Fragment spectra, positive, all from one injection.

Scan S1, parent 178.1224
TOP	178.1226 [C11H16NO+ precursor]
HIGH	119.0491 [C8H7O+ (C3H9N lost)]
MID	58.0656 [C3H8N+]	91.0542 [C7H7+ (C4H9NO lost)]	128.9506	131.9741
LOW	55.9347	88.0214	88.9685	113.9636	115.9792	135.9455	146.9615	149.9848	153.9555	155.9747	159.9694
Identity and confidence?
Ion formula C11H16NO+; adduct and structure open. Estimated probability 0.99. Retention time: 116 s.
Candidates for C11H16NO [M]+, with the chance of each: (2-formylphenyl)methyl-trimethylazanium, C[N+](C)(C)Cc1ccccc1C=O (30%); (3-formylphenyl)methyl-trimethylazanium, C[N+](C)(C)Cc1cccc(C=O)c1 (27%); trimethyl(phenacyl)azanium, C[N+](C)(C)CC(=O)c1ccccc1 (10%); (4-formylphenyl)methyl-trimethylazanium, C[N+](C)(C)Cc1ccc(C=O)cc1 (8%); other (25%)

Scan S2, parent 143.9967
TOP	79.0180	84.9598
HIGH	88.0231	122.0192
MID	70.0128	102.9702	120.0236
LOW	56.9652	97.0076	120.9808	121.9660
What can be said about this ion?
Unassigned. Retention time: 146 s.

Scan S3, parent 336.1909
TOP	143.1178 [C7H15N2O+]
HIGH	86.0964 [C5H12N+]	120.0808 [C8H10N+]	166.0863 [C9H12NO2+]
MID	171.1129 [C8H15N2O2+]	194.0813 [C10H12NO3+]
LOW	124.0754 [C7H10NO+]	148.0753 [C9H10NO+]	319.1644 [C17H23N2O4+ (NH3 lost)]
Best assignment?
Ion C17H26N3O4+, likely [M+H]+ of C17H25N3O4; structure open. Estimated probability 0.98. Retention time: 183 s.
Candidates for C17H25N3O4 [M+H]+, with the chance of each: Gly-Leu-Phe, CC(C)CC(NC(=O)CN)C(=O)NC(Cc1ccccc1)C(=O)O (20%); Leu-Gly-Phe, CC(C)CC(N)C(=O)NCC(=O)NC(Cc1ccccc1)C(=O)O (5%); Val-Ala-Phe, CC(NC(=O)C(N)C(C)C)C(=O)NC(Cc1ccccc1)C(=O)O (4%); other (71%)

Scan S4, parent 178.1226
TOP	178.1225 [C11H16NO+ precursor]
HIGH	119.0491 [C8H7O+ (C3H9N lost)]
MID	58.0656 [C3H8N+]	91.0542 [C7H7+ (C4H9NO lost)]	155.9750
LOW	55.9348	88.0216	128.9504	131.9744	135.9456	146.9616	149.9846
Which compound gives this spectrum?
Ion formula C11H16NO+; adduct and structure open. Estimated probability 1.00. Retention time: 149 s.
Candidates for C11H16NO [M]+, with the chance of each: (2-formylphenyl)methyl-trimethylazanium, C[N+](C)(C)Cc1ccccc1C=O (28%); trimethyl(phenacyl)azanium, C[N+](C)(C)CC(=O)c1ccccc1 (17%); (3-formylphenyl)methyl-trimethylazanium, C[N+](C)(C)Cc1cccc(C=O)c1 (11%); (4-formylphenyl)methyl-trimethylazanium, C[N+](C)(C)Cc1ccc(C=O)cc1 (7%); other (37%)

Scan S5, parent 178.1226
TOP	178.1226 [C11H16NO+ precursor]
HIGH	119.0491 [C8H7O+ (C3H9N lost)]
MID	58.0656 [C3H8N+]	91.0541 [C7H7+ (C4H9NO lost)]	155.9751
LOW	88.0215	128.9509	131.9742	135.9451	146.9608	149.9850
Identity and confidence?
Ion formula C11H16NO+; adduct and structure open. Estimated probability 1.00. Retention time: 181 s.
Candidates for C11H16NO [M]+, with the chance of each: (2-formylphenyl)methyl-trimethylazanium, C[N+](C)(C)Cc1ccccc1C=O (28%); trimethyl(phenacyl)azanium, C[N+](C)(C)CC(=O)c1ccccc1 (17%); (3-formylphenyl)methyl-trimethylazanium, C[N+](C)(C)Cc1cccc(C=O)c1 (11%); (4-formylphenyl)methyl-trimethylazanium, C[N+](C)(C)Cc1ccc(C=O)cc1 (7%); other (37%)

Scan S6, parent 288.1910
TOP	143.1178 [C7H15N2O+]
MID	72.0809 [C4H10N+]	75.0554 [C2H7N2O+]	86.0966 [C5H12N+]	90.9765	171.1123 [C8H15N2O2+]	220.9336	237.9078
LOW	208.8829	226.8927
What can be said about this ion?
Ion C13H26N3O4+, likely [M+H]+ of C13H25N3O4; structure open. Estimated probability 0.99. Retention time: 99 s.
Candidates for C13H25N3O4 [M+H]+, with the chance of each: Gly-Ile-Val, CCC(C)C(NC(=O)CN)C(=O)NC(C(=O)O)C(C)C (21%); Gly-Leu-Val, CC(C)CC(NC(=O)CN)C(=O)NC(C(=O)O)C(C)C (10%); other (69%)

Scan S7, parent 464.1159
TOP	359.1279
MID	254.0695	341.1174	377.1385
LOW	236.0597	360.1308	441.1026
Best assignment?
Unassigned. Retention time: 192 s.

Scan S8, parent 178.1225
TOP	178.1225 [C11H16NO+ precursor]
HIGH	119.0491 [C8H7O+ (C3H9N lost)]
MID	58.0655 [C3H8N+]	128.9507
LOW	55.9349	88.0213	91.0540 [C7H7+ (C4H9NO lost)]	120.0523	131.9741	135.9453	141.9593	146.9611	153.9562	155.9746
What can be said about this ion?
Ion formula C11H16NO+; adduct and structure open. Estimated probability 1.00. Retention time: 127 s.
Candidates for C11H16NO [M]+, with the chance of each: (2-formylphenyl)methyl-trimethylazanium, C[N+](C)(C)Cc1ccccc1C=O (28%); trimethyl(phenacyl)azanium, C[N+](C)(C)CC(=O)c1ccccc1 (17%); (3-formylphenyl)methyl-trimethylazanium, C[N+](C)(C)Cc1cccc(C=O)c1 (11%); (4-formylphenyl)methyl-trimethylazanium, C[N+](C)(C)Cc1ccc(C=O)cc1 (7%); other (37%)

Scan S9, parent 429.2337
TOP	215.1392 [C10H19N2O3+]
HIGH	70.0654 [C4H8N+]
MID	72.0811 [C4H10N+]
LOW	187.1075 [C8H15N2O3+]
What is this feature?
Ion C19H33N4O7+, likely [M+H]+ of C19H32N4O7; structure open. Class: Polypeptides. Estimated probability 1.00. Retention time: 76 s.
Candidates for C19H32N4O7 [M+H]+, with the chance of each: CC(C)C(N)C(=O)NC(CC(=O)O)C(=O)N1CCCC1C(=O)NC(C(=O)O)C(C)C (in silico) (22%); other (78%)

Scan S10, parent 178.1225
TOP	178.1225 [C11H16NO+ precursor]
HIGH	119.0490 [C8H7O+ (C3H9N lost)]
MID	58.0655 [C3H8N+]	91.0540 [C7H7+ (C4H9NO lost)]	155.9745
LOW	88.0216	128.9506	131.9743	135.9457	146.9611
Identity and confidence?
Ion formula C11H16NO+; adduct and structure open. Estimated probability 1.00. Retention time: 170 s.
Candidates for C11H16NO [M]+, with the chance of each: (2-formylphenyl)methyl-trimethylazanium, C[N+](C)(C)Cc1ccccc1C=O (28%); trimethyl(phenacyl)azanium, C[N+](C)(C)CC(=O)c1ccccc1 (17%); (3-formylphenyl)methyl-trimethylazanium, C[N+](C)(C)Cc1cccc(C=O)c1 (11%); (4-formylphenyl)methyl-trimethylazanium, C[N+](C)(C)Cc1ccc(C=O)cc1 (7%); other (37%)

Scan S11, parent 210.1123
TOP	124.0757 [C7H10NO+ (C4H6O2 lost)]
HIGH	210.1125 [C11H16NO3+ precursor]
MID	84.9596	164.1068 [C10H14NO+ (CH2O2 lost)]	192.1012 [C11H14NO2+ (H2O lost)]
LOW	123.0804 [C8H11O+ (C3H5NO2 lost)]	140.1064 [C8H14NO+ (C3H2O2 lost)]	144.9610	165.0910 [C10H13O2+ (CH3NO lost)]	168.1023 [C9H14NO2+ (C2H2O lost)]	186.9650
Annotation?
Ion formula C11H16NO3+; adduct and structure open. Estimated probability 1.00. Retention time: 176 s.

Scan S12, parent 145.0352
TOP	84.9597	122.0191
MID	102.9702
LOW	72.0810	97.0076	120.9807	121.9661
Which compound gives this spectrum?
Unassigned. Retention time: 59 s.

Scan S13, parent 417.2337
TOP	86.0965 [C5H12N+]
MID	70.0654 [C4H8N+]	72.0810 [C4H10N+]	159.0765 [C6H11N2O3+]	187.0711 [C7H11N2O4+]	231.1710 [C11H23N2O3+]
LOW	141.0660 [C6H9N2O2+]
Annotation?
Ion C18H33N4O7+, likely [M+H]+ of C18H32N4O7; structure open. Estimated probability 0.95. Retention time: 138 s.

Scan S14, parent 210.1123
TOP	124.0756 [C7H10NO+ (C4H6O2 lost)]
HIGH	164.1068 [C10H14NO+ (CH2O2 lost)]	192.1016 [C11H14NO2+ (H2O lost)]	210.1122 [C11H16NO3+ precursor]
MID	84.9597	95.0854 [C7H11+]	116.9663	144.9611	186.9649
LOW	67.0545 [C5H7+]	123.0805 [C8H11O+ (C3H5NO2 lost)]	140.1068 [C8H14NO+ (C3H2O2 lost)]
Best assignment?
Ion formula C11H16NO3+; adduct and structure open. Estimated probability 1.00. Retention time: 165 s.

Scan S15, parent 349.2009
TOP	313.1790 [C20H25O3+ (2 H2O lost)]	331.1895 [C20H27O4+ (H2O lost)]
HIGH	249.1634 [C19H21+]	267.1741 [C19H23O+ (CH6O4 lost)]	285.1837 [C19H25O2+ (CH2O2 + H2O lost)]
MID	81.0699 [C6H9+]	86.0966	95.0853 [C7H11+]	105.0698 [C8H9+]	119.0852 [C9H11+]	145.1011 [C11H13+]	147.1165 [C11H15+]	157.1010 [C12H13+]	173.0956 [C12H13O+]	225.1642 [C17H21+]	271.1695 [C18H23O2+ (C2H6O3 lost)]	275.1388	295.1683 [C20H23O2+ (3 H2O lost)]	317.1480	332.1930	349.2000 [C20H29O5+ precursor]
LOW	70.0655	72.0811	79.0543 [C6H7+]	93.0700 [C7H9+]	107.0856 [C8H11+]	110.0711	131.0854 [C10H11+]	159.1166 [C12H15+]	183.1170 [C14H15+]	201.0919 [C13H13O2+]	209.1324	239.1798 [C18H23+]	285.1477 [C18H21O3+ (C2H8O2 lost)]	303.1932	314.1811
Annotation?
Precursor ion composition C20H29O5+; no structure assigned. Retention time: 171 s.

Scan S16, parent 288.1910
TOP	143.1179 [C7H15N2O+]
HIGH	86.0964 [C5H12N+]
MID	72.0810 [C4H10N+]	118.0861 [C5H12NO2+]	171.1127 [C8H15N2O2+]
LOW	90.9766	129.1022 [C6H13N2O+]
What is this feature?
Ion C13H26N3O4+, likely [M+H]+ of C13H25N3O4; structure open. Estimated probability 1.00. Retention time: 121 s.
Candidates for C13H25N3O4 [M+H]+, with the chance of each: Gly-Ile-Val, CCC(C)C(NC(=O)CN)C(=O)NC(C(=O)O)C(C)C (23%); Gly-Leu-Val, CC(C)CC(NC(=O)CN)C(=O)NC(C(=O)O)C(C)C (7%); other (70%)

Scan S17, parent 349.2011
TOP	289.1787 [C18H25O3+ (C2H4O2 lost)]
HIGH	243.1737 [C17H23O+]	349.2000 [C20H29O5+ precursor]
MID	95.0856 [C7H11+]	225.1643 [C17H21+]	267.1741 [C19H23O+ (CH6O4 lost)]	285.1837 [C19H25O2+ (CH2O2 + H2O lost)]	303.1950 [C19H27O3+ (CH2O2 lost)]	331.1894 [C20H27O4+ (H2O lost)]
LOW	86.0967	93.0701 [C7H9+]	105.0700 [C8H9+]	107.0855 [C8H11+]	119.0859 [C9H11+]	121.1007 [C9H13+]	123.0803 [C8H11O+]	129.0698 [C10H9+]	131.0856 [C10H11+]	135.0804 [C9H11O+]	137.0960 [C9H13O+]	159.1174 [C12H15+]	161.0963 [C11H13O+]	180.1012	187.1103	193.1001	213.1315	215.1808	245.1550	268.1765	271.1678	289.2075	290.1832	304.1997
Best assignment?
Ion formula C20H29O5+; adduct and structure open. Estimated probability 1.00. Retention time: 198 s.

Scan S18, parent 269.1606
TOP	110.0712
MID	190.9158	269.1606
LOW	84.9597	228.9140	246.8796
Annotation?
Unassigned. Retention time: 75 s.

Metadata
Organism: Mus musculus
Mass spectrometer: Q Exactive
Preparation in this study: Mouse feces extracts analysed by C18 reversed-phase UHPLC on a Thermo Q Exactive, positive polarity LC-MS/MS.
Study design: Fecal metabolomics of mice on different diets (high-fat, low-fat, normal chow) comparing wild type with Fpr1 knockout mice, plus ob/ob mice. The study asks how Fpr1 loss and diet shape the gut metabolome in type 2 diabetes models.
Run details: genotype: Fpr1 knockout; medium: high-fat diet; material: feces
Project: SEED - Fpr1
